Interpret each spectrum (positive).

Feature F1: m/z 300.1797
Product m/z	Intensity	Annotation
55.0183	164	C3H3O+
81.0699	161	C6H9+
89.0597	317	C4H9O2+
90.0549	999	C3H8NO2+
95.0854	118	C7H11+
109.1011	192	C8H13+
133.0858	171
133.1011	222
147.1167	327	C11H15+
165.1273	153	C11H17O+
175.1115	99	C12H15O+
193.1221	412	C12H17O2+
210.1487	233	C12H20NO2+ (loss of C3H6O3)
211.1329	104	C12H19O3+ (loss of C3H7NO2)
236.1642	298	C14H22NO2+ (loss of CH2O2 + H2O)
264.1592	406	C15H22NO3+ (loss of 2 H2O)
282.1696	198	C15H24NO4+ (loss of H2O)
283.1740	117
What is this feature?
Composition C15H26NO5+; not identified further. Likely class: Carboxylic acids and derivatives. (p = 0.99). It comes off at 4.4 min.

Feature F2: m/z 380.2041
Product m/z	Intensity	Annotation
124.0732	53	C5H11NNaO+
170.0787	999	C6H13NNaO3+
171.0822	25
334.1984	127	C17H29NNaO4+ (loss of CH2O2)
380.2044	543	C18H31NNaO6+ (precursor)
Identity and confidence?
C18H31NNaO6+; most likely C18H31NO6 as [M+Na]+. No structure assigned. (p = 0.99). It comes off at 4.4 min.

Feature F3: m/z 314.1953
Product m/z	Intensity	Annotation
69.0701	37
81.0699	53	C6H9+
85.0284	154	C4H5O2+
86.0601	999	C4H8NO+
87.0441	127	C4H7O2+
93.0699	40
95.0856	36
104.0705	215	C4H10NO2+
105.0697	38
107.0854	36
133.1011	84
147.1167	118	C11H15+
165.1274	72	C11H17O+
175.1116	119
193.1222	122	C12H17O2+
255.1586	44	C14H23O4+ (loss of C2H5NO)
296.1851	104	C16H26NO4+ (loss of H2O)
314.1960	81	C16H28NO5+ (precursor)
What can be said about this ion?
C16H28NO5+; most likely C16H27NO5 as [M+H]+. No structure assigned. (p = 0.84). It comes off at 4.5 min.

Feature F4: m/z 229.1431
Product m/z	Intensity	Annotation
67.0545	78	C5H7+
69.0701	127	C5H9+
81.0699	147	C6H9+
91.0541	151	C7H7+
93.0698	78	C7H9+
105.0698	208	C8H9+
109.0647	78	C7H9O+
119.0854	105	C9H11+
123.1167	115	C9H15+
133.1010	702
137.0596	186
147.1167	999	C11H15+ (loss of CH6O4)
151.0753	105	C9H11O2+ (loss of C3H10O2)
151.1116	83	C10H15O+ (loss of C2H6O3)
165.1273	228	C11H17O+ (loss of CH2O2 + H2O)
175.1116	165	C12H15O+ (loss of 3 H2O)
193.1221	592	C12H17O2+ (loss of 2 H2O)
211.1328	112	C12H19O3+ (loss of H2O)
Annotation?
Composition C12H21O4+; not identified further. (p = 1.00). It comes off at 4.1 min.

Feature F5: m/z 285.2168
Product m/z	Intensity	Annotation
76.0395	260	C2H6NO2+
81.0700	142	C6H9+
95.0855	142	C7H11+
109.1012	201	C8H13+
114.1277	703	C7H16N+
147.1169	157	C11H15+
165.1274	127	C11H17O+
193.1225	159	C12H17O2+ (loss of C3H12N2O)
214.1109	145
222.1494	153	C13H20NO2+ (loss of C2H9NO)
223.1167	286
232.1217	154
241.1275	232
249.1969	146	C15H25N2O+ (loss of 2 H2O)
250.1799	974	C15H24NO2+ (loss of H2O + NH3)
267.2065	533	C15H27N2O2+ (loss of H2O)
268.1900	999	C15H26NO3+ (loss of NH3)
285.2144	192	C15H29N2O3+ (precursor)
Annotation?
C15H29N2O3+; most likely C15H28N2O3 as [M+H]+. No structure assigned. (p = 0.80). It comes off at 4.2 min.

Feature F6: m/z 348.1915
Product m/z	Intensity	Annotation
93.0698	21
95.0602	25
110.0712	217	C5H8N3+
136.0504	28
284.1755	24
302.1854	999	C17H24N3O2+ (loss of CH2O2)
303.1885	96
330.1806	69	C18H24N3O3+ (loss of H2O)
348.1917	648	C18H26N3O4+ (precursor)
What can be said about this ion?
Best ion formula, uncertain: C18H26N3O4+. (p = 0.72). It comes off at 4.2 min.

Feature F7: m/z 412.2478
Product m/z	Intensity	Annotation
59.0496	33	C3H7O+
60.0812	22	C3H10N+
69.0702	19	C5H9+
70.0654	174	C4H8N+
81.0699	28	C6H9+
85.0284	68	C4H5O2+
95.0855	37	C7H11+
105.0699	18	C8H9+
107.0854	34	C8H11+
109.1012	22	C8H13+
280.1680	49
294.1844	21	C20H24NO+
298.1786	41
307.1897	35	C18H27O4+
312.1950	17	C20H26NO2+
341.2477	19	C23H33O2+ (loss of C2HNO2)
394.2368	121	C25H32NO3+ (loss of H2O)
412.2464	999	C25H34NO4+ (precursor)
Annotation?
Best ion formula, uncertain: C25H34NO4+. (p = 0.89). It comes off at 4.5 min.

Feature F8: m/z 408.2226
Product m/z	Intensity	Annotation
69.0337	316	C4H5O+
81.0336	98	C5H5O+
81.0699	105	C6H9+
85.0284	999	C4H5O2+
97.0283	869	C5H5O2+
99.0439	122	C5H7O2+
105.0698	107	C8H9+
109.0283	111	C6H5O2+
127.0389	819	C6H7O3+
133.1010	377
145.0494	602	C6H9O4+
147.1167	800	C11H15+
165.1273	193	C11H17O+
175.1115	150	C12H15O+
193.1221	939	C12H17O2+
211.1326	495	C12H19O3+
229.1431	187	C12H21O4+
385.1356	157
What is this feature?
C18H34NO9+; most likely C18H30O9 as [M+NH4]+. No structure assigned. (p = 0.98). It comes off at 4.1 min.

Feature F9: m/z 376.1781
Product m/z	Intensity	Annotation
56.0499	809	C3H6N+
74.0239	401	C2H4NO2+
75.0265	216	C3H7S+
81.0700	90	C6H9+
85.0285	400	C4H5O2+
86.0318	103
102.0549	109	C4H8NO2+
133.1010	114
147.1168	201	C11H15+
149.0267	177	C5H9O3S+
166.0533	499	C5H12NO3S+
193.1223	141	C12H17O2+
248.1644	147	C15H22NO2+
255.1588	113	C14H23O4+
266.1748	170	C15H24NO3+
294.1693	999	C16H24NO4+ (loss of CH6O2S)
312.1800	313	C16H26NO5+ (loss of CH4OS)
358.1683	137	C17H28NO5S+ (loss of H2O)
Identity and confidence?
C17H30NO6S+; most likely C17H29NO6S as [M+H]+. No structure assigned. Likely class: Carboxylic acids and derivatives. (p = 0.93). It comes off at 4.0 min.

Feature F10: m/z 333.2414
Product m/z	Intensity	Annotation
81.0700	435	C6H9+
93.0698	196	C7H9+
95.0854	278	C7H11+
105.0697	169	C8H9+
107.0854	166	C8H11+
109.1011	149	C8H13+
119.0854	168	C9H11+
121.1011	605	C9H13+
125.0960	164	C8H13O+
133.1013	181
139.1116	999	C9H15O+
161.1325	365	C12H17+
185.0269	150
197.1533	375	C12H21O2+
227.2009	139	C14H27O2+
257.1747	163
297.2204	536	C21H29O+ (loss of 2 H2O)
315.2321	182	C21H31O2+ (loss of H2O)
Best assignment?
Composition C21H33O3+; not identified further. (p = 1.00). It comes off at 4.0 min.

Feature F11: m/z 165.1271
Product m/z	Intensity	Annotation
67.0545	179	C5H7+ (loss of C6H10O)
69.0337	98	C4H5O+ (loss of C7H12)
69.0701	115	C5H9+ (loss of C6H8O)
79.0543	246	C6H7+ (loss of C5H10O)
81.0700	350	C6H9+ (loss of C5H8O)
91.0541	183	C7H7+ (loss of C4H10O)
93.0698	235	C7H9+ (loss of C4H8O)
95.0492	106	C6H7O+ (loss of C5H10)
95.0855	219	C7H11+ (loss of C4H6O)
105.0698	300	C8H9+ (loss of C3H8O)
107.0854	191	C8H11+ (loss of C3H6O)
109.0648	166	C7H9O+ (loss of C4H8)
119.0854	272	C9H11+ (loss of C2H6O)
120.0807	192
121.1010	262	C9H13+ (loss of C2H4O)
123.0440	170
147.1167	593	C11H15+ (loss of H2O)
165.1273	999	C11H17O+ (precursor)
What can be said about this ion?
Precursor ion composition C11H17O+; no structure assigned. It comes off at 4.1 min.

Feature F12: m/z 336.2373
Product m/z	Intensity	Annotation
71.0494	48	C4H7O+
73.0650	82	C4H9O+
81.0700	469	C6H9+
83.0855	72	C6H11+
85.0284	293	C4H5O2+
87.0440	109	C4H7O2+
89.0596	46	C4H9O2+
95.0855	484	C7H11+
97.1011	57	C7H13+
103.0389	209	C4H7O3+
107.0702	96	C4H11O3+
119.0703	121	C5H11O3+
133.1011	66
137.1324	999	C10H17+
147.0651	90	C6H11O4+
155.1429	524	C10H19O+
165.0757	114	C6H13O5+
319.2113	45	C16H31O6+ (loss of NH3)
Which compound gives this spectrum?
C16H34NO6+; most likely C16H30O6 as [M+NH4]+. No structure assigned. (p = 0.94). It comes off at 4.4 min.

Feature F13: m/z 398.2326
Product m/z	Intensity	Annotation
60.0812	41	C3H10N+
72.0810	29	C4H10N+
81.0699	25	C6H9+
85.0284	138	C4H5O2+
100.0756	206	C5H10NO+
121.0647	32	C8H9O+
135.0804	41	C9H11O+
171.1490	40
173.1322	25	C13H17+
188.1756	39
250.1798	64	C15H24NO2+
268.1902	144	C15H26NO3+
280.1690	111	C19H22NO+
284.1637	32	C18H22NO2+
298.1794	116	C19H24NO2+
380.2219	102	C24H30NO3+ (loss of H2O)
380.2906	40
398.2333	999	C24H32NO4+ (precursor)
Best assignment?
C24H32NO4+; most likely C24H31NO4 as [M+H]+. No structure assigned. (p = 0.77). It comes off at 4.2 min.

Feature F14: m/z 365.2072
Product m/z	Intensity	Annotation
69.0701	55	C5H9+
70.0654	999	C4H8N+
81.0700	46	C6H9+
83.0856	44	C6H11+
95.0854	48	C7H11+
103.0388	47	C4H7O3+
109.1011	289	C8H13+
114.0549	65	C5H8NO2+
116.0705	333	C5H10NO2+
163.0964	31
166.0862	45	C9H12NO2+
180.1017	65	C10H14NO2+
191.1063	38
204.1382	38
222.1488	227	C13H20NO2+
250.1434	129	C14H20NO3+
319.2011	56	C18H27N2O3+ (loss of CH2O2)
365.2036	49	C19H29N2O5+ (precursor)
Annotation?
Best ion formula, uncertain: C19H29N2O5+. (p = 0.77). It comes off at 4.4 min.

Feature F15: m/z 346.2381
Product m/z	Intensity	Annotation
60.0448	291	C2H6NO+
81.0700	156	C6H9+
85.0285	106	C4H5O2+
89.0597	113
91.0542	139	C7H7+
95.0855	135	C7H11+
103.0390	182	C4H7O3+
105.0701	110	C8H9+
107.0853	116	C8H11+
120.0810	124	C8H10N+
121.1010	116	C9H13+
147.1165	129	C11H15+
149.0956	118	C10H13O+
158.0963	206	C11H12N+
256.1331	168
268.1329	197
328.2271	873	C21H30NO2+ (loss of H2O)
346.2377	999	C21H32NO3+ (precursor)
What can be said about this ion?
Best ion formula, uncertain: C21H32NO3+. (p = 0.83). It comes off at 4.0 min.
Chance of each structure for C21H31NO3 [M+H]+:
0.14 CC12CCC3C(CC4(O)C5CCN4CCC35C)C1CC1OC(=O)CC12
0.03 CC12CCC3C(CCC4CCN5CCC43C5O)C1CC1OC(=O)CC12
0.83 other

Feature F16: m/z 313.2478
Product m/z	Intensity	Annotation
69.0701	41	C5H9+
85.0284	100	C4H5O2+
86.0964	999	C5H12N+
87.0996	20
103.1229	263	C5H15N2+
109.1011	21
133.1010	31
147.1166	38
193.1222	38
213.0657	30
278.2108	81	C17H28NO2+ (loss of H2O + NH3)
295.2371	221	C17H31N2O2+ (loss of H2O)
313.2477	333	C17H33N2O3+ (precursor)
Best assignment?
Composition C17H33N2O3+; not identified further. (p = 0.98). It comes off at 4.2 min.

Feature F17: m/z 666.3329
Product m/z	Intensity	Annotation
69.0338	188	C4H5O+
85.0284	432	C4H5O2+
86.0965	385
97.0284	730	C5H5O2+
127.0389	434	C6H7O3+
132.1019	281
133.1010	176
144.1018	125
145.0494	158	C6H9O4+
147.1167	515	C11H15+
164.1069	210	C10H14NO+
165.1274	133	C11H17O+
193.1222	472	C12H17O2+
210.1123	454	C11H16NO3+
211.1328	239	C12H19O3+
230.1386	429	C11H20NO4+
258.1331	493	C12H20NO5+
276.1436	999	C12H22NO6+
Best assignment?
Best ion formula, uncertain: C30H52NO15+. (p = 0.69). It comes off at 4.0 min.

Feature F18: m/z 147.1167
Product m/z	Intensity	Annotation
55.0547	45	C4H7+ (loss of C7H8)
67.0545	79	C5H7+ (loss of C6H8)
69.0702	28	C5H9+ (loss of C6H6)
72.0811	27
79.0544	46	C6H7+ (loss of C5H8)
81.0699	63	C6H9+ (loss of C5H6)
84.0807	22
85.0284	33
86.0316	22
91.0542	352	C7H7+ (loss of C4H8)
93.0699	42	C7H9+ (loss of C4H6)
105.0699	641	C8H9+ (loss of C3H6)
106.0730	29
118.0648	27
119.0855	500	C9H11+ (loss of C2H4)
123.9644	54
145.1011	30
147.1168	999	C11H15+ (precursor)
Best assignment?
Composition C11H15+; not identified further. Possibly formed in the source. (p = 1.00). It comes off at 4.0 min.

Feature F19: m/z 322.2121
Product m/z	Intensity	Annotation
95.0603	519	C5H7N2+
112.0868	296	C5H10N3+
304.2012	999	C17H26N3O2+ (loss of H2O)
305.2043	97
322.2107	131	C17H28N3O3+ (precursor)
Best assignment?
C17H28N3O3+; most likely C17H27N3O3 as [M+H]+. No structure assigned. Likely class: Fatty Acyls. (p = 0.84). It comes off at 4.2 min.

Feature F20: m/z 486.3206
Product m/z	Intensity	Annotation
81.0699	40	C6H9+
89.0597	117
93.0697	22
95.0854	27	C7H11+
105.0696	24
107.0855	26	C8H11+
119.0855	24
121.0752	46
124.1120	56	C8H14N+
133.0858	59
133.1010	30
143.1066	648	C8H15O2+
170.1173	34	C9H16NO2+
183.1165	22
210.1402	24
311.1992	28	C21H27O2+
468.3120	31	C29H42NO4+ (loss of H2O)
486.3217	999	C29H44NO5+ (precursor)
Identity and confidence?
Best ion formula, uncertain: C29H44NO5+. (p = 0.63). It comes off at 4.4 min.

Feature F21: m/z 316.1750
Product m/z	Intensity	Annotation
60.0448	489	C2H6NO+
81.0699	61	C6H9+
88.0393	133	C3H6NO2+
95.0854	38
105.0698	49	C8H9+
106.0498	999	C3H8NO3+
133.1010	117
137.0595	43	C8H9O2+
147.1167	166	C11H15+
165.1272	54	C11H17O+
168.1019	40	C9H14NO2+
175.1116	45	C12H15O+
193.1221	164	C12H17O2+
196.0966	107	C10H14NO3+
234.1488	72	C14H20NO2+ (loss of CH6O4)
252.1589	128	C14H22NO3+ (loss of CH2O2 + H2O)
280.1535	86	C15H22NO4+ (loss of 2 H2O)
298.1640	51	C15H24NO5+ (loss of H2O)
Annotation?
C15H26NO6+; most likely C15H25NO6 as [M+H]+. No structure assigned. Likely class: Carboxylic acids and derivatives. (p = 0.97). It comes off at 4.2 min.

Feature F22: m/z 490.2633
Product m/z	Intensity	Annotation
72.0810	373	C4H10N+
81.0336	133	C5H5O+
84.0808	206	C5H10N+
97.0283	135	C5H5O2+
120.0443	184	C7H6NO+
125.0470	578	C6H7NO2+•
147.1167	191	C11H15+
162.0913	213	C10H12NO+
180.1018	999	C10H14NO2+
198.1122	314	C10H16NO3+
208.0967	332	C11H14NO3+
216.1231	233	C10H18NO4+
226.1073	629	C11H16NO4+
244.1176	225	C11H18NO5+
426.2484	331	C22H36NO7+ (loss of CH2O2 + H2O)
436.2333	156	C23H34NO7+ (loss of 3 H2O)
454.2432	895	C23H36NO8+ (loss of 2 H2O)
472.2533	269	C23H38NO9+ (loss of H2O)
Best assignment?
Best ion formula, uncertain: C23H40NO10+. (p = 0.62). It comes off at 4.4 min.

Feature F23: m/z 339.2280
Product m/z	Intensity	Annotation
81.0699	24	C6H9+
84.0808	999	C5H10N+
86.0964	26	C5H12N+
95.0856	24	C7H11+
129.1021	607	C6H13N2O+
130.0863	252	C6H12NO2+
138.1273	29
147.1167	35	C11H15+
150.0913	36
193.1220	32	C12H17O2+
248.2011	28
258.1848	42
275.2112	147
279.1547	25
293.2216	261	C17H29N2O2+ (loss of CH2O2)
303.2045	26
321.2167	164	C18H29N2O3+ (loss of H2O)
339.2281	145	C18H31N2O4+ (precursor)
Best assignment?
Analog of FA 12:2 amide of lysine; mass difference +13.9793, +O -H2. So [M+H]+ of C18H30N2O4. Reads as CH2 oxidized to a carbonyl. The formula is firmer than the structure. It comes off at 4.1 min.

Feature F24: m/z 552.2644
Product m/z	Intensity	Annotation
69.0337	209	C4H5O+
85.0284	750	C4H5O2+
96.0443	303
97.0283	717	C5H5O2+
99.0439	104	C5H7O2+
109.0283	112	C6H5O2+
126.0548	206
127.0388	379	C6H7O3+
133.1010	251
144.0654	564
145.0494	450	C6H9O4+
147.1166	461	C11H15+
162.0760	999	C6H12NO4+
165.1272	156	C11H17O+
175.1116	101	C12H15O+
193.1221	726	C12H17O2+
211.1327	487	C12H19O3+
229.1431	250	C12H21O4+
Identity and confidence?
Composition C24H42NO13+; not identified further. (p = 1.00). It comes off at 4.1 min.

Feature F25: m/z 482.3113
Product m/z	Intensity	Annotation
81.0700	284	C6H9+
85.0284	231	C4H5O2+
89.0597	235
95.0855	271	C7H11+
133.1010	237
145.1011	349	C11H13+
146.0446	281	C5H8NO4+
147.1167	304	C11H15+
226.1803	703	C13H24NO2+
253.1945	778	C19H25+
255.2105	999	C19H27+
271.2055	221	C19H27O+
283.2414	250	C21H31+
293.2264	237
335.2364	539	C24H31O+
339.2634	324
410.2688	461	C26H36NO3+ (loss of H8O4)
428.2778	218	C26H38NO4+ (loss of 3 H2O)
Identity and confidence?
C26H44NO7+; most likely C26H43NO7 as [M+H]+. No structure assigned. Likely class: Steroids and steroid derivatives. (p = 0.92). It comes off at 4.1 min.

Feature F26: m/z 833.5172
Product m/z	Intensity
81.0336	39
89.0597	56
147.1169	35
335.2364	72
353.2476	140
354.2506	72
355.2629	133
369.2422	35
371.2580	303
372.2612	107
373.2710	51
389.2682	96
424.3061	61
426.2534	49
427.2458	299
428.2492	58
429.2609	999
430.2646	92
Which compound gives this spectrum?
Not annotated. It comes off at 4.2 min.

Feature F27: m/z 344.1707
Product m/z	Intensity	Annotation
74.0238	256	C2H4NO2+
81.0699	91	C6H9+
88.0393	630	C3H6NO2+
89.0597	290	C4H9O2+
95.0854	58	C7H11+
107.0854	63	C8H11+
109.1010	70	C8H13+
116.0165	89
116.0341	327	C4H6NO3+
133.0858	176
133.1011	124
134.0447	999	C4H8NO4+
147.1167	216	C11H15+
165.1274	74	C11H17O+
193.1222	165	C12H17O2+
262.1432	162	C15H20NO3+ (loss of CH6O4)
309.1509	59
327.2011	62
Best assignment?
Composition C16H26NO7+; not identified further. Likely class: Carboxylic acids and derivatives. (p = 1.00). It comes off at 4.2 min.

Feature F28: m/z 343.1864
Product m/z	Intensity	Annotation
70.0290	56	C3H4NO+
74.0238	135	C2H4NO2+
87.0553	621	C3H7N2O+
88.0393	447	C3H6NO2+
105.0698	39
115.0501	40	C4H7N2O2+
116.0341	129	C4H6NO3+
133.0607	999	C4H9N2O3+
133.1009	113
147.1167	213	C11H15+
165.1273	65	C11H17O+
175.1116	94	C12H15O+
193.1222	157	C12H17O2+
262.1433	113	C15H20NO3+ (loss of CH7NO3)
280.1537	59	C15H22NO4+ (loss of CH5NO2)
290.1380	36
308.1484	53	C16H22NO5+ (loss of H2O + NH3)
326.1593	41	C16H24NO6+ (loss of NH3)
What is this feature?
C16H27N2O6+; most likely C16H26N2O6 as [M+H]+. No structure assigned. Likely class: Carboxylic acids and derivatives. (p = 0.98). It comes off at 4.0 min.

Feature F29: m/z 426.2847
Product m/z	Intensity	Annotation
60.0812	176	C3H10N+
67.0545	134	C5H7+
71.0858	158	C5H11+
81.0700	218	C6H9+
84.0808	124	C5H10N+
85.0285	959	C4H5O2+
89.0597	155
93.0698	299	C7H9+
95.0854	200	C7H11+
99.0804	166	C6H11O+
105.0698	170	C8H9+
107.0855	148	C8H11+
121.1010	290	C9H13+
131.0855	181	C10H11+
139.1117	140	C9H15O+
201.1638	139	C15H21+
247.1694	144	C16H23O2+
426.2861	999	C23H40NO6+ (precursor)
Which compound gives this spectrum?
Level 3: CAR 16:3;O2 | C23H39NO6 | [M+H]+. It comes off at 4.0 min.

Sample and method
Source: Homo sapiens
Mass spectrometer: Q Exactive
Study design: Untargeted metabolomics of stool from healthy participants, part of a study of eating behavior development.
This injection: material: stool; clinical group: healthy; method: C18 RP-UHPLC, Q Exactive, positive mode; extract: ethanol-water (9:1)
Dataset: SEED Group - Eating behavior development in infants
